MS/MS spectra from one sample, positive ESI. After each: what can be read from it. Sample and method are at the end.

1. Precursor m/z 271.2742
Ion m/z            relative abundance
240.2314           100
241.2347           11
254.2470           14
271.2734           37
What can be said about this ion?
Ion C16H35N2O+, likely [M+H]+ of C16H34N2O; structure open. Confidence 1.00. Eluted at 7.3 min.
Peak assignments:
240.2314 C15H30NO+ (loss of CH5N)
254.2470 C16H32NO+ (loss of NH3)
271.2734 C16H35N2O+ (precursor)
Candidates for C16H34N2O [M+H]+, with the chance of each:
0.30 N-[3-(methylamino)propyl]dodecanamide, CCCCCCCCCCCC(=O)NCCCNC
0.07 N-(3-aminopropyl)-N-methyldodecanamide, CCCCCCCCCCCC(=O)N(C)CCCN
0.63 other

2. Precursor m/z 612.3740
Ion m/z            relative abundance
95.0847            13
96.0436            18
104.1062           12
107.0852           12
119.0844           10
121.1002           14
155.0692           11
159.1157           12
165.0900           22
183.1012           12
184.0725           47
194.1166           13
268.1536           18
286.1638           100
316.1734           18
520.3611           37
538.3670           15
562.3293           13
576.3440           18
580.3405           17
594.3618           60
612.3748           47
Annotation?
Precursor ion composition C32H54NO10+; no structure assigned. Eluted at 7.3 min.
Peak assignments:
95.0847 C7H11+
96.0436 C5H6NO+
104.1062 C5H14NO+
107.0852 C8H11+
119.0844 C9H11+
121.1002 C9H13+
155.0692 C8H11O3+
159.1157 C12H15+
165.0900 C10H13O2+
183.1012 C10H15O3+
184.0725 C9H12O4+•
194.1166 C11H16NO2+
268.1536 C14H22NO4+
286.1638 C14H24NO5+
316.1734 C15H26NO6+
520.3611 C30H50NO6+ (loss of C2H4O4)
594.3618 C32H52NO9+ (loss of H2O)
612.3748 C32H54NO10+ (precursor)

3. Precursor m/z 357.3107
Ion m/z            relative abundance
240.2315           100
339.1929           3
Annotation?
Ion formula C20H41N2O3+; adduct and structure open. Confidence 1.00. Eluted at 7.7 min.
Peak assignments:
240.2315 C15H30NO+
Candidates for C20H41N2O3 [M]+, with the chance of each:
0.11 CCCCCCCCCCCC(=O)NCCC[N+](C)(C)CC(=O)OC
0.89 other

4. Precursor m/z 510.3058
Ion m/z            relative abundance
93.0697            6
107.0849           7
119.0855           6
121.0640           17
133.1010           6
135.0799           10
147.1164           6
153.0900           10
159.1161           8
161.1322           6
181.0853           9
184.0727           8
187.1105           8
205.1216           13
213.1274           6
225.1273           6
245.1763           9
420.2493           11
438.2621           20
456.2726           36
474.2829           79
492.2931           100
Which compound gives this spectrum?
Ion formula C27H44NO8+; adduct and structure open. Confidence 1.00. Eluted at 7.7 min.
Peak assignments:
93.0697 C7H9+
107.0849 C8H11+
119.0855 C9H11+
121.0640 C8H9O+
133.1010 C10H13+
135.0799 C9H11O+
147.1164 C11H15+
153.0900 C9H13O2+
159.1161 C12H15+
161.1322 C12H17+
181.0853 C10H13O3+
187.1105 C13H15O+
205.1216 C13H17O2+
420.2493 C24H36O6+•
438.2621 C27H36NO4+ (loss of H8O4)
456.2726 C27H38NO5+ (loss of 3 H2O)
474.2829 C27H40NO6+ (loss of 2 H2O)
492.2931 C27H42NO7+ (loss of H2O)

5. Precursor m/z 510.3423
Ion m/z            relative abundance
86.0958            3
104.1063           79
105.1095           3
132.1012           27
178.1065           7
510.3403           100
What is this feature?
Ion formula C28H48NO7+; adduct and structure open. Class: Fatty Acyls. Confidence 0.91. Eluted at 8.3 min.
Peak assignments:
104.1063 C5H14NO+
132.1012 C6H14NO2+
178.1065 C7H16NO4+
510.3403 C28H48NO7+ (precursor)

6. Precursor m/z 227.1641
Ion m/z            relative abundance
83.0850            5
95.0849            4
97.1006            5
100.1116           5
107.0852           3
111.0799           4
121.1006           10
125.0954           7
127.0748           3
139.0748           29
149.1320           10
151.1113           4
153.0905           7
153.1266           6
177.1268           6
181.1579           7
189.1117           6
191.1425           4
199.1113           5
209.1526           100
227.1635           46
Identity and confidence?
Ion formula C13H23O3+; adduct and structure open. Confidence 1.00. Eluted at 8.6 min.
Peak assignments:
83.0850 C6H11+
95.0849 C7H11+
97.1006 C7H13+
121.1006 C9H13+
125.0954 C8H13O+
139.0748 C8H11O2+ (loss of C5H12O)
149.1320 C11H17+ (loss of C2H6O3)
153.0905 C9H13O2+ (loss of C4H10O)
153.1266 C10H17O+ (loss of C3H6O2)
177.1268 C12H17O+ (loss of CH6O2)
181.1579 C12H21O+ (loss of CH2O2)
209.1526 C13H21O2+ (loss of H2O)
227.1635 C13H23O3+ (precursor)

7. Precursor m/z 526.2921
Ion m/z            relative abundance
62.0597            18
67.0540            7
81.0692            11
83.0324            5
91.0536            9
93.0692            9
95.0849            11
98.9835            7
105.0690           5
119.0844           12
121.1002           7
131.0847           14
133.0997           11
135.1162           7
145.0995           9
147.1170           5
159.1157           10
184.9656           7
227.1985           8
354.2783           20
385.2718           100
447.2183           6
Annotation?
Fragments are those of a lysophosphatidylethanolamine. Mass fits LPE 22:6, C27H44NO7P, as [M+H]+. Eluted at 9.0 min.
Peak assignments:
62.0597 C2H8NO+
67.0540 C5H7+
81.0692 C6H9+
91.0536 C7H7+
93.0692 C7H9+
95.0849 C7H11+
98.9835 H4O4P+
105.0690 C8H9+
119.0844 C9H11+
121.1002 C9H13+
131.0847 C10H11+
133.0997 C10H13+
135.1162 C10H15+
145.0995 C11H13+
147.1170 C11H15+
159.1157 C12H15+
227.1985 C14H27O2+
354.2783 C24H36NO+
385.2718 C25H37O3+

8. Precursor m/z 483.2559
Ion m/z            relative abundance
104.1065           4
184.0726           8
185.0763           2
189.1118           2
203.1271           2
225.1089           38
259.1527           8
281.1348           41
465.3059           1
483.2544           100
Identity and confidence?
Ion C23H40NaO9+, likely [M+Na]+ of C23H40O9; structure open. Class: Glycerolipids. Confidence 0.96. Eluted at 9.0 min.
Peak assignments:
184.0726 C9H12O4+•
189.1118 C9H17O4+
203.1271 C10H19O4+
225.1089 C10H18NaO4+
259.1527 C13H23O5+
281.1348 C13H22NaO5+
483.2544 C23H40NaO9+ (precursor)

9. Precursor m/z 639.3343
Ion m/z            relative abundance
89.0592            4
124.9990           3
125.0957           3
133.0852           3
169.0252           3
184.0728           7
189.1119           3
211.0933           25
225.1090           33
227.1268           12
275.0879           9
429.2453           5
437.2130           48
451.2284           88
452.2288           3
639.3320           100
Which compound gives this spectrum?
Ion C31H52NaO12+, likely [M+Na]+ of C31H52O12; structure open. Class: Glycerolipids. Confidence 0.97. Eluted at 9.1 min.
Peak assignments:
89.0592 C4H9O2+
211.0933 C9H16NaO4+
225.1090 C10H18NaO4+
227.1268 C12H19O4+
275.0879 C13H16NaO5+
429.2453 C22H37O8+
437.2130 C21H34NaO8+
451.2284 C22H36NaO8+
639.3320 C31H52NaO12+ (precursor)

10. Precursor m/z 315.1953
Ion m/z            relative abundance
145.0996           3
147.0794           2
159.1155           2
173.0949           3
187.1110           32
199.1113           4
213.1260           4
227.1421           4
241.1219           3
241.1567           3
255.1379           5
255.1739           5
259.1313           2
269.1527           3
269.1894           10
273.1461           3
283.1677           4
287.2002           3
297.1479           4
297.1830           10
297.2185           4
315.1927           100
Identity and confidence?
Ion formula C20H27O3+; adduct and structure open. Class: Prenol lipids. Confidence 1.00. Eluted at 9.2 min.
Peak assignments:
145.0996 C11H13+
147.0794 C10H11O+
159.1155 C12H15+
173.0949 C12H13O+
187.1110 C13H15O+
199.1113 C14H15O+
213.1260 C15H17O+
227.1421 C16H19O+ (loss of C4H8O2)
241.1219 C16H17O2+ (loss of C4H10O)
241.1567 C17H21O+ (loss of C3H6O2)
255.1739 C18H23O+ (loss of C2H4O2)
259.1313 C16H19O3+ (loss of C4H8)
269.1527 C18H21O2+ (loss of C2H6O)
269.1894 C19H25O+ (loss of CH2O2)
273.1461 C17H21O3+ (loss of C3H6)
283.1677 C19H23O2+ (loss of CH4O)
297.1830 C20H25O2+ (loss of H2O)
315.1927 C20H27O3+ (precursor)

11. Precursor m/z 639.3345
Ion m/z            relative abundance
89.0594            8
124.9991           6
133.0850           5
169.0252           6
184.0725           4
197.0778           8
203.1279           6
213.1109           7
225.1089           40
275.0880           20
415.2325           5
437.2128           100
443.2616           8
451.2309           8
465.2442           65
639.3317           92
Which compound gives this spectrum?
Ion C31H52NaO12+, likely [M+Na]+ of C31H52O12; structure open. Confidence 0.96. Eluted at 9.6 min.
Peak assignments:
89.0594 C4H9O2+
133.0850 C6H13O3+
169.0252 C9H6NaO2+
197.0778 C8H14NaO4+
213.1109 C11H17O4+
225.1089 C10H18NaO4+
275.0880 C13H16NaO5+
437.2128 C21H34NaO8+
443.2616 C23H39O8+
451.2309 C24H35O8+
465.2442 C23H38NaO8+
639.3317 C31H52NaO12+ (precursor)

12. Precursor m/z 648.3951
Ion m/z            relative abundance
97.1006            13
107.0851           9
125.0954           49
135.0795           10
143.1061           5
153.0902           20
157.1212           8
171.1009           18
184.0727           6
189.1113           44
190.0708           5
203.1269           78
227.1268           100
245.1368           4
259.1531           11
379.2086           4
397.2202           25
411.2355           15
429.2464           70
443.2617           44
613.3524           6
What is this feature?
Ion C32H58NO12+, likely [M+NH4]+ of C32H54O12; structure open. Another ion of the same compound would help confirm this. Confidence 0.92. Eluted at 9.7 min.
Peak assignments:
97.1006 C7H13+
107.0851 C8H11+
125.0954 C8H13O+
135.0795 C9H11O+
143.1061 C8H15O2+
153.0902 C9H13O2+
157.1212 C9H17O2+
171.1009 C9H15O3+
189.1113 C9H17O4+
190.0708 C7H12NO5+
203.1269 C10H19O4+
227.1268 C12H19O4+
259.1531 C13H23O5+
397.2202 C21H33O7+
411.2355 C22H35O7+
429.2464 C22H37O8+
443.2617 C23H39O8+

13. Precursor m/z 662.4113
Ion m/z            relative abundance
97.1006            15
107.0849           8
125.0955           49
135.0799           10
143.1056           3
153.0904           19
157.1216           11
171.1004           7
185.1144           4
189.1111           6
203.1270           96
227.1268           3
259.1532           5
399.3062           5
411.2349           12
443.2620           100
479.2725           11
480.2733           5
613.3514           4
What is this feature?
Ion C33H60NO12+, likely [M+NH4]+ of C33H56O12; structure open. Confidence 0.98. Eluted at 10.2 min.
Peak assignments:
97.1006 C7H13+
107.0849 C8H11+
125.0955 C8H13O+
135.0799 C9H11O+
153.0904 C9H13O2+
157.1216 C9H17O2+
171.1004 C9H15O3+
189.1111 C9H17O4+
203.1270 C10H19O4+
259.1532 C13H23O5+
411.2349 C22H35O7+
443.2620 C23H39O8+
Candidates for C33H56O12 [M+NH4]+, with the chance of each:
0.17 COC(=O)CCCCCCCC(=O)OCC(COC(=O)CCCCCCCC(=O)OC)OC(=O)CCCCCCCC(=O)OC (in silico)
0.83 other

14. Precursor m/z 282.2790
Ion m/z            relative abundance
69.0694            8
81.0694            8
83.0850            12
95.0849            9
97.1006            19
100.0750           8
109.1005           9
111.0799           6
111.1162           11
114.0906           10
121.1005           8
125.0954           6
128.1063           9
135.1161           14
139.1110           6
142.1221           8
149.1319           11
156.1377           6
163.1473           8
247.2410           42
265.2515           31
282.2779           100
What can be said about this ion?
Ion formula C18H36NO+; adduct and structure open. Class: Fatty Acyls. Confidence 1.00. Eluted at 10.6 min.
Peak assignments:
69.0694 C5H9+
81.0694 C6H9+
83.0850 C6H11+
95.0849 C7H11+
97.1006 C7H13+
100.0750 C5H10NO+
109.1005 C8H13+
111.0799 C7H11O+
111.1162 C8H15+
114.0906 C6H12NO+
121.1005 C9H13+
125.0954 C8H13O+
128.1063 C7H14NO+
135.1161 C10H15+
139.1110 C9H15O+
142.1221 C8H16NO+
149.1319 C11H17+
156.1377 C9H18NO+
247.2410 C18H31+ (loss of H2O + NH3)
265.2515 C18H33O+ (loss of NH3)
282.2779 C18H36NO+ (precursor)

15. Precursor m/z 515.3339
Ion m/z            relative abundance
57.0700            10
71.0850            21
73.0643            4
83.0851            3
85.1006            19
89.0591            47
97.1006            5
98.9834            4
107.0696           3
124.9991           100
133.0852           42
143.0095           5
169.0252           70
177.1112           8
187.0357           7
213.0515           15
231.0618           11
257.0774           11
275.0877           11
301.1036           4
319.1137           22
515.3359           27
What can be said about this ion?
Ion C24H52O9P+, likely [M+H]+ of C24H51O9P; structure open. Class: Organic phosphoric acids and derivatives. Confidence 0.98. Eluted at 10.6 min.
Peak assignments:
57.0700 C4H9+
71.0850 C5H11+
85.1006 C6H13+
89.0591 C4H9O2+
97.1006 C7H13+
124.9991 C2H6O4P+
133.0852 C6H13O3+
143.0095 C2H8O5P+
169.0252 C4H10O5P+
177.1112 C8H17O4+
187.0357 C4H12O6P+
213.0515 C6H14O6P+
231.0618 C6H16O7P+
257.0774 C8H18O7P+
275.0877 C8H20O8P+
301.1036 C10H22O8P+
319.1137 C10H24O9P+
515.3359 C24H52O9P+ (precursor)
Candidates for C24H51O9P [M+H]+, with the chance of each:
0.22 CCCCCCCCCCCCCCOCCOCCOCCOCCOCCOP(=O)(O)O (in silico)
0.78 other

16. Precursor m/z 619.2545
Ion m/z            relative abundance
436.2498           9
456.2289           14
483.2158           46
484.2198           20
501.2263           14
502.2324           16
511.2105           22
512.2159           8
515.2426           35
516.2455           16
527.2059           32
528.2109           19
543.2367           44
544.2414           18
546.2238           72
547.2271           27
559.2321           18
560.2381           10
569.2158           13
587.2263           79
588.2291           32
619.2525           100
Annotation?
Ion C36H35N4O6+, likely [M+H]+ of C36H34N4O6; structure open. Class: Tetrapyrroles and derivatives. Confidence 0.97. Eluted at 10.8 min.
Peak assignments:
436.2498 C30H32N2O+•
456.2289 C33H30NO+
483.2158 C32H27N4O+
501.2263 C32H29N4O2+
515.2426 C33H31N4O2+
527.2059 C33H27N4O3+ (loss of C3H8O3)
528.2109 C30H30N3O6+ (loss of C6H5N)
543.2367 C34H31N4O3+ (loss of C2H4O3)
546.2238 C35H32NO5+ (loss of CH3N3O)
559.2321 C34H31N4O4+ (loss of C2H4O2)
560.2381 C34H32N4O4+•
569.2158 C35H29N4O4+ (loss of CH6O2)
587.2263 C35H31N4O5+ (loss of CH4O)
619.2525 C36H35N4O6+ (precursor)

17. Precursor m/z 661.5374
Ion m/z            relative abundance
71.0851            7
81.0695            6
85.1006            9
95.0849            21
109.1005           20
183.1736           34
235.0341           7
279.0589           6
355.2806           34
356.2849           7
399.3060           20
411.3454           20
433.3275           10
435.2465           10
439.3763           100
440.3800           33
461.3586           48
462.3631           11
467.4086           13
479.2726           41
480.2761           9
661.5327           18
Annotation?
Tentative composition C39H74NaO6+. Eluted at 13.5 min.
Peak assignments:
71.0851 C5H11+
81.0695 C6H9+
85.1006 C6H13+
95.0849 C7H11+
109.1005 C8H13+
183.1736 C12H23O+
355.2806 C19H40NaO4+
399.3060 C21H44NaO5+
411.3454 C25H47O4+
433.3275 C25H46NaO4+
439.3763 C27H51O4+
461.3586 C27H50NaO4+
467.4086 C29H55O4+
661.5327 C39H74NaO6+ (precursor)

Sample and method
Source given for the study: environmental samples
Instrument: LTQ Orbitrap Elite
Setting: pier ocean water
Extract: PPL solid-phase extraction
Method: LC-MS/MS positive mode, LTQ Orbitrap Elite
Material: seawater or river water
Latitude and longitude as deposited: 32.87 N, 117.26 W
Study: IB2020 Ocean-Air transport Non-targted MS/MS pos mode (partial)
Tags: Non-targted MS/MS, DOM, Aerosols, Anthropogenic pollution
